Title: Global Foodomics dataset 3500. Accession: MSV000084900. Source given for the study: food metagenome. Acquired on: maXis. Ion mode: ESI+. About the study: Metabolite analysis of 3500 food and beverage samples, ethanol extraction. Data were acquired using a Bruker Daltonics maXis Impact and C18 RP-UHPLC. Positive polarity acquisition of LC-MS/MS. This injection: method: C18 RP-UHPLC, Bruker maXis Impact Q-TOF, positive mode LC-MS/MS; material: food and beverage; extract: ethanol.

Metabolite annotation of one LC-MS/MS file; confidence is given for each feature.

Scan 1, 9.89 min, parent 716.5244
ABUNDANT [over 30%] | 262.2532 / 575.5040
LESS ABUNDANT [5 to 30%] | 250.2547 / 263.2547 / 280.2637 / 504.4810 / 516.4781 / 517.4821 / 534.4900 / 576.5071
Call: Lipid: PE 34:2 (C39H74NO8P, [M+H]+). Only the total of carbons and double bonds is known.
Peak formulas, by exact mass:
- 262.2532 C18H32N+
- 280.2637 C18H34NO+
- 516.4781 C34H62NO2+
- 534.4900 C34H64NO3+
- 575.5040 C37H67O4+

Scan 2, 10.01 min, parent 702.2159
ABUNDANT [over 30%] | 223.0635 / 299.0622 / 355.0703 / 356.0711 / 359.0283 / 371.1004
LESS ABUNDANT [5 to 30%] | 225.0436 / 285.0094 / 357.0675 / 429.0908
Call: Unassigned.

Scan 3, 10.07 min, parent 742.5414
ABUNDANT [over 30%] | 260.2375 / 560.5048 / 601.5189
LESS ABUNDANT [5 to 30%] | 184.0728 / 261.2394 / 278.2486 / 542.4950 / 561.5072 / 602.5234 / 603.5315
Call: Composition C41H77NO8P+; not identified further. (p = 0.91).
Peak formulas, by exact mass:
- 184.0728 C9H12O4+•
- 260.2375 C18H30N+
- 278.2486 C18H32NO+
- 542.4950 C36H64NO2+
- 560.5048 C36H66NO3+
- 601.5189 C39H69O4+

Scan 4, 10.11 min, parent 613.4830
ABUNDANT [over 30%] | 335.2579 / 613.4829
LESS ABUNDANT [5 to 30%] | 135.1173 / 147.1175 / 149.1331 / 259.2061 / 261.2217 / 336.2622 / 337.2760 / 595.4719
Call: Composition C39H65O5+; not identified further. (p = 1.00).
Peak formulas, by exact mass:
- 135.1173 C10H15+
- 147.1175 C11H15+
- 149.1331 C11H17+
- 259.2061 C18H27O+
- 261.2217 C18H29O+
- 335.2579 C21H35O3+
- 337.2760 C21H37O3+
- 595.4719 C39H63O4+ loss of H2O
- 613.4829 C39H65O5+ precursor

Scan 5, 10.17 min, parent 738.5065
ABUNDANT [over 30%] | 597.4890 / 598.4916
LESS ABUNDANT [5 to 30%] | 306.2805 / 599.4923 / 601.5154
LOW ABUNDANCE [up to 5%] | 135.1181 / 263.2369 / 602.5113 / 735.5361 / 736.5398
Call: [M+H]+ of PE 36:5, C41H72NO8P (rule-based lipid annotation).
Peak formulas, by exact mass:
- 135.1181 C10H15+
- 263.2369 C18H31O+
- 306.2805 C20H36NO+
- 597.4890 C39H65O4+

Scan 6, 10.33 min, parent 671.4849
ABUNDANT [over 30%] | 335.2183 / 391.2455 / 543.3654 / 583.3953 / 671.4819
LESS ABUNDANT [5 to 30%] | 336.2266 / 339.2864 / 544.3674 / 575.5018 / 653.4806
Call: Unassigned.

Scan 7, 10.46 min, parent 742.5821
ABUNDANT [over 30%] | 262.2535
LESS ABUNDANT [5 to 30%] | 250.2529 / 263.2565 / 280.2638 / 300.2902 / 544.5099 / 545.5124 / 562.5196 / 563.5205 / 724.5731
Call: C42H80NO9+; most likely C42H79NO9 as [M+H]+. No structure assigned. Likely class: Sphingolipids. (p = 1.00).
Peak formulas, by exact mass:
- 250.2529 C17H32N+
- 262.2535 C18H32N+
- 280.2638 C18H34NO+
- 300.2902 C18H38NO2+
- 544.5099 C36H66NO2+
- 562.5196 C36H68NO3+
- 724.5731 C42H78NO8+ loss of H2O

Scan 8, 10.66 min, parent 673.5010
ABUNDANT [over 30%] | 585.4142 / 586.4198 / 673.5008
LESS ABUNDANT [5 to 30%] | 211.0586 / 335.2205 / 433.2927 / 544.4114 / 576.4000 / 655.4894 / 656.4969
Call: No confident match or formula.

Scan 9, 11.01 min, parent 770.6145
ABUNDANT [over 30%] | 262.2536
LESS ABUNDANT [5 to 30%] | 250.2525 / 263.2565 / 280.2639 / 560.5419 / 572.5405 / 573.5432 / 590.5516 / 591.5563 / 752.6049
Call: Lipid HexCer 38:2;O3 (C44H83NO9, [M+H]+); chains and positions are not fixed. (p = 0.99).
Peak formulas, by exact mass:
- 250.2525 C17H32N+
- 262.2536 C18H32N+
- 280.2639 C18H34NO+
- 560.5419 C37H70NO2+
- 572.5405 C38H70NO2+
- 590.5516 C38H72NO3+
- 752.6049 C44H82NO8+ loss of H2O

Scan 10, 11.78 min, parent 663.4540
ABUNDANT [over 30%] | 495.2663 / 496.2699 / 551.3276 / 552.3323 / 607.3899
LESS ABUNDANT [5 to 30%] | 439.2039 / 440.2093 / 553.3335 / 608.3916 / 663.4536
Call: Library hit: Tris(2,4-di-tert-butylphenyl)phosphate; C42H63O4P; [M+H]+; CC(C)(C)c1ccc(OP(=O)(Oc2ccc(C(C)(C)C)cc2C(C)(C)C)Oc2ccc(C(C)(C)C)cc2C(C)(C)C)c(C(C)(C)C)c1.
Peak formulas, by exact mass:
- 439.2039 C26H32O4P+
- 495.2663 C30H40O4P+
- 551.3276 C34H48O4P+
- 663.4536 C42H64O4P+ precursor

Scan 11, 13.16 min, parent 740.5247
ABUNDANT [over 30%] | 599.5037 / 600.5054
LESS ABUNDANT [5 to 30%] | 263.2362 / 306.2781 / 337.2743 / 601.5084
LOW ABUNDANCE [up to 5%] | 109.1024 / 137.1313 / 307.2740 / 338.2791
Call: [M+H]+ of PE 36:4, C41H74NO8P (rule-based lipid annotation).
Peak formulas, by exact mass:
- 337.2743 C21H37O3+
- 599.5037 C39H67O4+
